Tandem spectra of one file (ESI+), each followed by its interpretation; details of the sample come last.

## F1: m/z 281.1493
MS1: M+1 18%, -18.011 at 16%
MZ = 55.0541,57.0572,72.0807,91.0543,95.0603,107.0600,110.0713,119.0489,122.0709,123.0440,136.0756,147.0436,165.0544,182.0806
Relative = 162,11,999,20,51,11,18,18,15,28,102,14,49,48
ann = C4H7+,-,C4H10N+ valine immonium,C7H7+ benzyl/tropylium,-,-,-,C8H7O+ (loss of C6H14N2O3),-,C7H7O2+ (loss of C7H14N2O2),C8H10NO+ tyrosine immonium,C9H7O2+ (loss of C5H14N2O2),C9H9O3+ from *C(Cc1ccc(O)cc1)C(=O)O,C9H12NO3+ from *NC(Cc1ccc(O)cc1)C(=O)O
What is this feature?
Val-Tyr, C14H20N2O4, [M+H]+, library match (level 2). SMILES CC(C)C(N)C(=O)NC(Cc1ccc(O)cc1)C(=O)O A positional isomer or stereoisomer could give the same spectrum. Belongs to Organic acids and derivatives > Carboxylic acids and derivatives. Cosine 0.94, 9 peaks. It comes off at 7.0 min. Energy setting: 50.

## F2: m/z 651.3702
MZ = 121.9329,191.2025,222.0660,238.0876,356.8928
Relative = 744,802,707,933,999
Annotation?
Unknown. It comes off at 6.9 min. Energy setting: 50.

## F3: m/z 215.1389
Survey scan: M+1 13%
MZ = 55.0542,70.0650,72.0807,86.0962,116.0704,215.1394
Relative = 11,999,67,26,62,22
ann = C4H7+ (loss of C6H12N2O3),C4H8N+ pyrrolinium (proline/pyrrolidine immonium),C4H10N+ valine immonium,C5H12N+ (loss of C5H7NO3),C5H10NO2+ from *NC(C(=O)O)C(C)C,C10H19N2O3+ precursor
Best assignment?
C10H18N2O3, seen as [M+H]+. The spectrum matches H-Pro-Val-OH, N(C(=O)C1CCCN1)C(C(=O)O)C(C)C (MSI level 2). Compound class: Carboxylic acids and derivatives. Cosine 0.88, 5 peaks. It comes off at 6.9 min. Energy setting: 50.

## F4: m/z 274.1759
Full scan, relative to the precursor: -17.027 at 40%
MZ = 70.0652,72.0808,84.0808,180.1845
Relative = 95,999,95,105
ann = C4H8N+,C4H10N+,C5H10N+ (loss of C7H14N2O4),-
What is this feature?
C12H24N3O4+; most likely C12H23N3O4 as [M+H]+. No structure assigned. It comes off at 6.9 min. Energy setting: 50.

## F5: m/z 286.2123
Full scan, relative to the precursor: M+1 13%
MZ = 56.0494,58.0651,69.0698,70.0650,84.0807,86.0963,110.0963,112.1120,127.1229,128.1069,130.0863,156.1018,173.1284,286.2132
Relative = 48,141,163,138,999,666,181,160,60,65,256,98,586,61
ann = C3H6N+,C3H8N+,C5H9+,C4H8N+,C5H10N+,C5H12N+,C7H12N+ (loss of C7H16N2O3),C7H14N+ (loss of C7H14N2O3),C7H15N2+ (loss of C7H13NO3),C7H14NO+ (loss of C7H14N2O2),C6H12NO2+ (loss of C8H16N2O),C8H14NO2+ (loss of C6H14N2O),C8H17N2O2+ (loss of C6H11NO),C14H28N3O3+ precursor
Which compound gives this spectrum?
Ion formula probably C14H28N3O3+. Likely class: Carboxylic acids and derivatives. It comes off at 6.9 min. Energy setting: 50.

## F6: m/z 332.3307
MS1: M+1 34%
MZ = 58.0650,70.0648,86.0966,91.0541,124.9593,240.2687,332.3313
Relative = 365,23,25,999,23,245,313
ann = C3H8N+,-,-,C7H7+,-,C16H34N+ (loss of C7H8),C23H42N+ precursor
Identity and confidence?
Composition C23H42N+; not identified further. Likely class: Benzene and substituted derivatives. It comes off at 6.9 min. Energy setting: 50.

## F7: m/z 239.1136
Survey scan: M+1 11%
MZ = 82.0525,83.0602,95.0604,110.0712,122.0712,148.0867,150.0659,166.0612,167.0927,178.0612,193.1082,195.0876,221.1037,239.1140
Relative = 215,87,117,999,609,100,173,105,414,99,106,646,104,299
ann = -,C4H7N2+ (loss of C6H8N2O3),C5H7N2+ (loss of C5H8N2O3),C5H8N3+ (loss of C5H7NO3),C6H8N3+ (loss of C4H7NO3),C8H10N3+ (loss of C2H5NO3),C7H8N3O+ (loss of C3H7NO2),C7H8N3O2+ (loss of C3H7NO),C7H11N4O+ (loss of C3H4O2),C8H8N3O2+ (loss of C2H7NO),C9H13N4O+ (loss of CH2O2),C8H11N4O2+ (loss of C2H4O),C10H13N4O2+ (loss of H2O),C10H15N4O3+ precursor
Which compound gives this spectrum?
C10H15N4O3+; most likely C10H14N4O3 as [M+H]+. No structure assigned. Likely class: Carboxylic acids and derivatives. It comes off at 7.0 min. Energy setting: 50.
Candidates, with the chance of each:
  CC(O)C1NC(=O)C(Cc2cnc[nH]2)NC1=O as [M+H]+ (in silico), p=0.13
  Thr-His, CC(O)C(N)C(=O)NC(Cc1cnc[nH]1)C(=O)O as [M+H-H2O]+, p=0.10
  not listed, p=0.77

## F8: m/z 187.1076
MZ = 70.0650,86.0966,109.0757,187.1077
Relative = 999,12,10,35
ann = C4H8N+ (loss of C4H7NO3),-,-,C8H15N2O3+ precursor
Annotation?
Composition C8H15N2O3+; not identified further. Likely class: Carboxylic acids and derivatives. Possibly formed in the source. It comes off at 6.9 min. Energy setting: 50.

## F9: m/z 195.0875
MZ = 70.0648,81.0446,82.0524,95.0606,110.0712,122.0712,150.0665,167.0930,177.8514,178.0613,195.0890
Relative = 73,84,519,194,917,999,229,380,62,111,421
ann = C4H8N+ (loss of C4H3N3O2),C4H5N2+ (loss of C4H6N2O2),-,C5H7N2+ (loss of C3H4N2O2),C5H8N3+ (loss of C3H3NO2),C6H8N3+ (loss of C2H3NO2),C7H8N3O+ (loss of CH3NO),C7H11N4O+ (loss of CO),-,C8H8N3O2+ (loss of NH3),C8H11N4O2+ precursor
Annotation?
Composition C8H11N4O2+; not identified further. Likely class: Carboxylic acids and derivatives. Possibly formed in the source. It comes off at 6.9 min. Energy setting: 50.

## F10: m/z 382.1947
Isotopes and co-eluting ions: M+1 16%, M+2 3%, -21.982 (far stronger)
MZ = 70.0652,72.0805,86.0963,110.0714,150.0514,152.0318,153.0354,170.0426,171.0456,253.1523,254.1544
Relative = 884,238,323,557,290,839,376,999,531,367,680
ann = C4H8N+,C4H10N+,C5H12N+,C5H8N3+,C3H8N3O4+,C5H7NNaO3+,-,C5H9NNaO4+,-,C11H22N2NaO3+ (loss of C5H7NO3),-
Annotation?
C16H29N3NaO6+; most likely C16H29N3O6 as [M+Na]+. No structure assigned. It comes off at 6.9 min. Energy setting: 50.

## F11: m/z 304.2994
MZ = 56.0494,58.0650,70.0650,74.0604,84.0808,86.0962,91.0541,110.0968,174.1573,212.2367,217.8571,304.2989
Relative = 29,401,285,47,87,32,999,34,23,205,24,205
ann = -,C3H8N+,C4H8N+,-,C5H10N+,-,C7H7+,-,-,C14H30N+ (loss of C7H8),-,C21H38N+ precursor
Which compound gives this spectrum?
Benzododecinium, CCCCCCCCCCCC[N+](C)(C)Cc1ccccc1 or a close isomer (C21H38N, [M]+). Likely class: Benzene and substituted derivatives. It comes off at 7.0 min. Energy setting: 50.
Candidates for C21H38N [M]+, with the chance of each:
  Benzododecinium, CCCCCCCCCCCC[N+](C)(C)Cc1ccccc1, p=0.94
  not listed, p=0.06

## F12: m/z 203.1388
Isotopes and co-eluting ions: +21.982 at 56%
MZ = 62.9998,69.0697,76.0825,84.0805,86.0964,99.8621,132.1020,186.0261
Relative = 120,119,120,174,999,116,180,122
ann = -,C5H9+ (loss of C4H10N2O3),-,C5H10N+ (loss of C4H9NO3),C5H12N+ (loss of C4H7NO3),-,C6H14NO2+ (loss of C3H5NO),-
Annotation?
C9H19N2O3+; most likely C9H18N2O3 as [M+H]+. No structure assigned. Likely class: Carboxylic acids and derivatives. It comes off at 6.9 min. Energy setting: 50.
Candidates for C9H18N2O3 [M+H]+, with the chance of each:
  Ala-Ile, CCC(C)C(NC(=O)C(C)N)C(=O)O, p=0.23
  Ala-Leu, CC(C)CC(NC(=O)C(C)N)C(=O)O, p=0.04
  not listed, p=0.73

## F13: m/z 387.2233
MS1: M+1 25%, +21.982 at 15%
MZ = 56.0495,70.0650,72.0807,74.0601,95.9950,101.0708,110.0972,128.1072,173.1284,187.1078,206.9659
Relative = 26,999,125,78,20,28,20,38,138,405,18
ann = -,C4H8N+,C4H10N+,C3H8NO+,-,-,-,-,C8H17N2O2+,C8H15N2O3+,-
What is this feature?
C17H31N4O6+; most likely C17H30N4O6 as [M+H]+. No structure assigned. It comes off at 6.9 min. Energy setting: 50.
Candidates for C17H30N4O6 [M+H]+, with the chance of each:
  CC(NC(=O)C1CCCN1C(=O)C(NC(=O)C(N)C(C)O)C(C)C)C(=O)O (in silico), p=0.18
  CC(C)C(NC(=O)C(N)C(C)O)C(=O)N1CCCC1C(=O)N(C)CC(=O)O, p=0.06
  not listed, p=0.76

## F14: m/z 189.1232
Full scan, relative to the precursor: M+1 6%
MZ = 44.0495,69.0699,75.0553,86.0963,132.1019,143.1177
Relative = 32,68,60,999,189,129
ann = -,C5H9+ (loss of C3H8N2O3),C2H7N2O+ (loss of C6H10O2),C5H12N+ (loss of C3H5NO3),C6H14NO2+ (loss of C2H3NO),C7H15N2O+ (loss of CH2O2)
Best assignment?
C8H17N2O3+; most likely C8H16N2O3 as [M+H]+. No structure assigned. Likely class: Carboxylic acids and derivatives. It comes off at 6.9 min. Energy setting: 50.
Candidates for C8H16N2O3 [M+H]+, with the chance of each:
  Gly-Ile, CCC(C)C(NC(=O)CN)C(=O)O, p=0.16
  Gly-Leu, CC(C)CC(NC(=O)CN)C(=O)O, p=0.12
  not listed, p=0.72

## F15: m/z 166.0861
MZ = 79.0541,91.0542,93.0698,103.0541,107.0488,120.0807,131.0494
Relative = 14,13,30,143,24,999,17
ann = C6H7+ (loss of C3H5NO2),C7H7+ (loss of C2H5NO2),C7H9+ (loss of C2H3NO2),C8H7+ (loss of CH5NO2),C7H7O+ (loss of C2H5NO),C8H10N+ (loss of CH2O2),C9H7O+ (loss of H2O + NH3)
Annotation?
[M+H]+, C9H11NO2, NC(Cc1ccccc1)C(=O)O, Phenylalanine [level 2] Stereochemistry is not determined. Compound class: Carboxylic acids and derivatives. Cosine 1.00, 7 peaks. It comes off at 6.9 min. Energy setting: 50.

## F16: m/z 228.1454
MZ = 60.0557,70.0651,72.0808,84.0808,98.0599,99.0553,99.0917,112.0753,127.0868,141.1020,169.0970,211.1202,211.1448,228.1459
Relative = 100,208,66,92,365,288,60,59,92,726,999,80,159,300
ann = -,C4H8N+ (loss of C5H10N4O2),C4H10N+ (loss of C5H8N4O2),C5H10N+ (loss of C4H8N4O2),C5H8NO+ (loss of C4H10N4O),C4H7N2O+ (loss of C5H11N3O),C5H11N2+ (loss of C4H7N3O2),C6H10NO+ (loss of C3H8N4O),C6H11N2O+ (loss of C3H7N3O),C7H13N2O+ (loss of C2H5N3O),C8H13N2O2+ (loss of CH5N3),-,-,C9H18N5O2+ precursor
Which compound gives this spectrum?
C9H18N5O2+; most likely C9H17N5O2 as [M+H]+. No structure assigned. Likely class: Carboxylic acids and derivatives. It comes off at 6.9 min. Energy setting: 50.
Candidates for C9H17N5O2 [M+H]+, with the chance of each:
  CC1NC(=O)C(CCCNC(=N)N)NC1=O (in silico), p=0.15
  not listed, p=0.85

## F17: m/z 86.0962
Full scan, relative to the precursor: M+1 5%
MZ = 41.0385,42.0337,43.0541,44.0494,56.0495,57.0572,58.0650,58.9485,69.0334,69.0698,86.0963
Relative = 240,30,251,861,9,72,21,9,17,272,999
ann = C3H5+ (loss of C2H7N),-,C3H7+ (loss of C2H5N),C2H6N+ (loss of C3H6),-,-,-,-,-,C5H9+ (loss of NH3),C5H12N+ precursor
Which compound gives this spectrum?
Composition C5H12N+; not identified further. Possibly formed in the source. It comes off at 7.0 min. Energy setting: 50.

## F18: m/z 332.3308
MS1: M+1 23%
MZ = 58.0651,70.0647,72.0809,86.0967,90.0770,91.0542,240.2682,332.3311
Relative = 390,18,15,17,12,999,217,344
ann = C3H8N+,-,-,-,-,C7H7+,C16H34N+ (loss of C7H8),C23H42N+ precursor
Annotation?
Composition C23H42N+; not identified further. Likely class: Benzene and substituted derivatives. It comes off at 7.0 min. Energy setting: 50.

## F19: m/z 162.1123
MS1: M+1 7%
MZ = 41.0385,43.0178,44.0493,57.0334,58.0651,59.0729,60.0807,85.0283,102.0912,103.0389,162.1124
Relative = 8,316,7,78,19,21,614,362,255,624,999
ann = -,C2H3O+ (loss of C5H13NO2),-,C3H5O+ (loss of C4H11NO2),-,-,C3H10N+ (loss of C4H6O3),C4H5O2+ (loss of C3H11NO),C5H12NO+ (loss of C2H4O2),C4H7O3+ (loss of C3H9N),C7H16NO3+ precursor
What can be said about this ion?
Composition C7H16NO3+; not identified further. Likely class: Organonitrogen compounds. It comes off at 7.0 min. Energy setting: 50.

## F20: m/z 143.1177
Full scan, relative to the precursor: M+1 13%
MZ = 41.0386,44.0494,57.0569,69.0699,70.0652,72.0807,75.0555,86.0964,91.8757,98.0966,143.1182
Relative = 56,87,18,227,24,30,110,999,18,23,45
ann = C3H5+ (loss of C4H10N2O),C2H6N+ (loss of C5H9NO),-,C5H9+ (loss of C2H6N2O),-,-,C2H7N2O+ (loss of C5H8),C5H12N+ (loss of C2H3NO),-,-,C7H15N2O+ precursor
What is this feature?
Composition C7H15N2O+; not identified further. Likely class: Carboxylic acids and derivatives. It comes off at 7.0 min. Energy setting: 50.

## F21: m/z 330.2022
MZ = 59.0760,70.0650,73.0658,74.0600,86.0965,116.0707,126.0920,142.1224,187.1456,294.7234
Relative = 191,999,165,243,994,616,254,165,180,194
ann = -,C4H8N+,-,C3H8NO+,C5H12N+,C5H10NO2+,C7H12NO+,C8H16NO+ (loss of C7H12N2O4),-,-
Which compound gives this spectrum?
C15H28N3O5+; most likely C15H27N3O5 as [M+H]+. No structure assigned. Likely class: Carboxylic acids and derivatives. It comes off at 6.9 min. Energy setting: 50.
Candidates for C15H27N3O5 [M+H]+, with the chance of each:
  Ile-Thr-Pro, CCC(C)C(N)C(=O)NC(C(=O)N1CCCC1C(=O)O)C(C)O, p=0.49
  not listed, p=0.51

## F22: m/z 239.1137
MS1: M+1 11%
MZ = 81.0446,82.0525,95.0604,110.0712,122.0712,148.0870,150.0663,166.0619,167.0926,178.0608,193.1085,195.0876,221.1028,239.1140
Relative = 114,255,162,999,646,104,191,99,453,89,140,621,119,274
ann = C4H5N2+ (loss of C6H10N2O3),-,C5H7N2+ (loss of C5H8N2O3),C5H8N3+ (loss of C5H7NO3),C6H8N3+ (loss of C4H7NO3),C8H10N3+ (loss of C2H5NO3),C7H8N3O+ (loss of C3H7NO2),C7H8N3O2+ (loss of C3H7NO),C7H11N4O+ (loss of C3H4O2),C8H8N3O2+ (loss of C2H7NO),C9H13N4O+ (loss of CH2O2),C8H11N4O2+ (loss of C2H4O),C10H13N4O2+ (loss of H2O),C10H15N4O3+ precursor
Best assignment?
C10H15N4O3+; most likely C10H14N4O3 as [M+H]+. No structure assigned. Likely class: Carboxylic acids and derivatives. It comes off at 6.9 min. Energy setting: 50.
Candidates, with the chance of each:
  CC(O)C1NC(=O)C(Cc2cnc[nH]2)NC1=O as [M+H]+ (in silico), p=0.13
  Thr-His, CC(O)C(N)C(=O)NC(Cc1cnc[nH]1)C(=O)O as [M+H-H2O]+, p=0.10
  not listed, p=0.77

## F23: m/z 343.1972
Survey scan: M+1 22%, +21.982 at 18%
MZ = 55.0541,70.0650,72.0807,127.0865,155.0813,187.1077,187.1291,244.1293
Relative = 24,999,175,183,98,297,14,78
ann = -,C4H8N+,C4H10N+,C6H11N2O+,C7H11N2O2+ (loss of C8H16N2O3),C8H15N2O3+ (loss of C7H12N2O2),-,C10H18N3O4+ (loss of C5H9NO)
Annotation?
C15H27N4O5+; most likely C15H26N4O5 as [M+H]+. No structure assigned. Likely class: Polypeptides. It comes off at 6.9 min. Energy setting: 50.
Candidates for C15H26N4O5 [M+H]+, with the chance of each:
  CC(NC(=O)C1CCCN1C(=O)CNC(=O)C(N)C(C)C)C(=O)O (in silico), p=0.23
  not listed, p=0.77

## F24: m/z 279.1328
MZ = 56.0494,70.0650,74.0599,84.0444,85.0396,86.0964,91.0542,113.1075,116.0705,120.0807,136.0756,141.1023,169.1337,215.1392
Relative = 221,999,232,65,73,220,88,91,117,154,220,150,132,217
ann = C3H6N+,C4H8N+,C3H8NO+,C4H6NO+ (loss of C10H13NO3),C3H5N2O+ (loss of C11H14O3),C5H12N+ (loss of C9H7NO4),C7H7+ (loss of C7H12N2O4),C6H13N2+ (loss of C8H6O4),C5H10NO2+ (loss of C9H9NO2),C8H10N+ (loss of C6H9NO4),C8H10NO+ (loss of C6H9NO3),C7H13N2O+ (loss of C7H6O3),-,-
What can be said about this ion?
C14H19N2O4+; most likely C14H18N2O4 as [M+H]+. No structure assigned. Likely class: Carboxylic acids and derivatives. It comes off at 7.0 min. Energy setting: 50.
Candidates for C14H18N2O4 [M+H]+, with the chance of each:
  tyrosyl-proline, NC(Cc1ccc(O)cc1)C(=O)N1CCCC1C(=O)O, p=0.30
  prolyltyrosine, O=C(O)C(Cc1ccc(O)cc1)NC(=O)C1CCCN1, p=0.12
  not listed, p=0.58

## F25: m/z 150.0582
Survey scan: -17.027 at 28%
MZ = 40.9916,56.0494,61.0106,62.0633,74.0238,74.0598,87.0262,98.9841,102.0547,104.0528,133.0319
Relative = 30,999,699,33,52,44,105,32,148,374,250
ann = -,C3H6N+ (loss of C2H6O2S),C2H5S+ (loss of C3H7NO2),-,C2H4NO2+ (loss of C3H8S),C3H8NO+ (loss of C2H4OS),C4H7S+ (loss of CH5NO2),-,C4H8NO2+ (loss of CH4S),C4H10NS+ (loss of CH2O2),C5H9O2S+ (loss of NH3)
What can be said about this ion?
Methionine, C5H11NO2S, [M+H]+, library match (level 2). SMILES CSCCC(N)C(=O)O. (Organic acids and derivatives / Carboxylic acids and derivatives). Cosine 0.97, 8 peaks. It comes off at 6.9 min. Energy setting: 50.

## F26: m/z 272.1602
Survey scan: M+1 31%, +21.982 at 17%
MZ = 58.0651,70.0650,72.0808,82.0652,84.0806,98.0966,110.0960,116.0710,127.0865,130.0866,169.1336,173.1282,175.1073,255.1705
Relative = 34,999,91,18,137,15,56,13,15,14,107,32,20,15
ann = -,C4H8N+,C4H10N+,-,C5H10N+ (loss of C7H12N2O4),-,C7H12N+ (loss of C5H10N2O4),-,-,-,C9H17N2O+ (loss of C3H5NO3),-,-,-
What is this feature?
C12H22N3O4+; most likely C12H21N3O4 as [M+H]+. No structure assigned. Likely class: Carboxylic acids and derivatives. It comes off at 6.9 min. Energy setting: 50.
Candidates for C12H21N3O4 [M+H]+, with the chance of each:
  Pro-Val-Gly, CC(C)C(NC(=O)C1CCCN1)C(=O)NCC(=O)O, p=0.30
  Pro-Gly-Val, CC(C)C(NC(=O)CNC(=O)C1CCCN1)C(=O)O, p=0.04
  not listed, p=0.66

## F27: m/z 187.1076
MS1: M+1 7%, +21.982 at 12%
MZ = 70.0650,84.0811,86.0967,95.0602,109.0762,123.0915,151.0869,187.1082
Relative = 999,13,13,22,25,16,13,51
ann = C4H8N+ (loss of C4H7NO3),-,-,-,-,-,-,C8H15N2O3+ precursor
What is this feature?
Composition C8H15N2O3+; not identified further. Possibly formed in the source. It comes off at 7.0 min. Energy setting: 50.

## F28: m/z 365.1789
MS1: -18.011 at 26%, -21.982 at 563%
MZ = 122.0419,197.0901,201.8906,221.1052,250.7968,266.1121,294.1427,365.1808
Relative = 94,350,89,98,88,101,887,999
ann = -,C7H14N2NaO3+ (loss of C8H12N2O2),-,-,-,-,C12H21N3NaO4+ (loss of C3H5NO),C15H26N4NaO5+ precursor
Best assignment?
C15H26N4NaO5+; most likely C15H26N4O5 as [M+Na]+. No structure assigned. Likely class: Polypeptides. It comes off at 6.9 min. Energy setting: 50.
Candidates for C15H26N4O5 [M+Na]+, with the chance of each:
  CC(NC(=O)C1CCCN1C(=O)CNC(=O)C(N)C(C)C)C(=O)O (in silico), p=0.22
  not listed, p=0.78

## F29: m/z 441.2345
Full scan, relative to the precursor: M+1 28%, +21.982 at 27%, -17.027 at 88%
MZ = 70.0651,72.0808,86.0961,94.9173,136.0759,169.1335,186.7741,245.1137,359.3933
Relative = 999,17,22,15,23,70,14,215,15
ann = C4H8N+,-,-,-,-,C9H17N2O+,-,C10H17N2O5+ (loss of C10H16N2O2),-
Best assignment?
C20H33N4O7+; most likely C20H32N4O7 as [M+H]+. No structure assigned. Likely class: Polypeptides. It comes off at 7.0 min. Energy setting: 50.
Candidates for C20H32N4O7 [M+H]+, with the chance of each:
  CC(C)C(NC(=O)C1CCCN1)C(=O)N1CCCC1C(=O)NC(CCC(=O)O)C(=O)O (in silico), p=0.16
  CC(C)C(N)C(=O)N1CCCC1C(=O)N1CCCC1C(=O)NC(CCC(=O)O)C(=O)O (in silico), p=0.03
  not listed, p=0.81

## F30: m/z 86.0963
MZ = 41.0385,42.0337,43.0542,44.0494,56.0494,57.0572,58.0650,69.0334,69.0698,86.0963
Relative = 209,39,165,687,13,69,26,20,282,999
ann = C3H5+ (loss of C2H7N),C2H4N+ (loss of C3H8),C3H7+ (loss of C2H5N),C2H6N+ (loss of C3H6),-,-,-,-,C5H9+ (loss of NH3),C5H12N+ precursor
What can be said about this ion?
Composition C5H12N+; not identified further. Possibly formed in the source. It comes off at 6.9 min. Energy setting: 50.

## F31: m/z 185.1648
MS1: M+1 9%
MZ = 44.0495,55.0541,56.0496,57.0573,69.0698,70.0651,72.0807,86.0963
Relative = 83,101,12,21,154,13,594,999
ann = C2H6N+ (loss of C8H15NO),C4H7+ (loss of C6H14N2O),-,-,C5H9+ (loss of C5H12N2O),-,C4H10N+ (loss of C6H11NO),C5H12N+ (loss of C5H9NO)
Which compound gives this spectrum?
Composition C10H21N2O+; not identified further. Likely class: Carboxylic acids and derivatives. It comes off at 6.9 min. Energy setting: 50.

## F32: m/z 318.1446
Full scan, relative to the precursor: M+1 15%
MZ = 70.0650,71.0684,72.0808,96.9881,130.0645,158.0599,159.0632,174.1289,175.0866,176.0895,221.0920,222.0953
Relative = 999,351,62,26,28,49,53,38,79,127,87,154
ann = C4H8N+,-,C4H10N+,-,-,C10H8NO+ (loss of C6H12N2O3),-,-,C10H11N2O+ (loss of C6H9NO3),-,C11H13N2O3+ (loss of C5H7NO),-
Identity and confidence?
C16H20N3O4+; most likely C16H19N3O4 as [M+H]+. No structure assigned. Likely class: Carboxylic acids and derivatives. It comes off at 6.9 min. Energy setting: 50.
Candidates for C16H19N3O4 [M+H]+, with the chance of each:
  O=C(O)C(Cc1c[nH]c2ccc(O)cc12)NC(=O)C1CCCN1 (in silico), p=0.08
  O=C(O)C(CC1C(=O)Nc2ccccc21)NC(=O)C1CCCN1 (in silico), p=0.07
  not listed, p=0.85

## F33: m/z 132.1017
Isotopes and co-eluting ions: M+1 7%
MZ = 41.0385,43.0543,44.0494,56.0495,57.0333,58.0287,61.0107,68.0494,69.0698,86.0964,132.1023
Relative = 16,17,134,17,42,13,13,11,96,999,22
ann = C3H5+ (loss of C3H9NO2),C3H7+ (loss of C3H7NO2),C2H6N+ (loss of C4H8O2),-,-,-,-,-,C5H9+ (loss of CH5NO2),C5H12N+ (loss of CH2O2),C6H14NO2+ precursor
Which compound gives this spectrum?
Formula C6H13NO2, ion [M+H]+. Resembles Leucine (CC(C)CC(N)C(=O)O) but not peak for peak; possibly an isomer. The isomer Norleucine (CCCCC(N)C(=O)O) fits about as well. Class: Organic acids and derivatives > Carboxylic acids and derivatives. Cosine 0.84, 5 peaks. It comes off at 6.9 min. Energy setting: 50.

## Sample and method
Source: Escherichia coli
Mass spectrometer: Thermo Orbitrap Exploris 240
Sample metadata: dose: 4x MIC; material: culture supernatant; strain: clinical isolate; time: 4 h
Study: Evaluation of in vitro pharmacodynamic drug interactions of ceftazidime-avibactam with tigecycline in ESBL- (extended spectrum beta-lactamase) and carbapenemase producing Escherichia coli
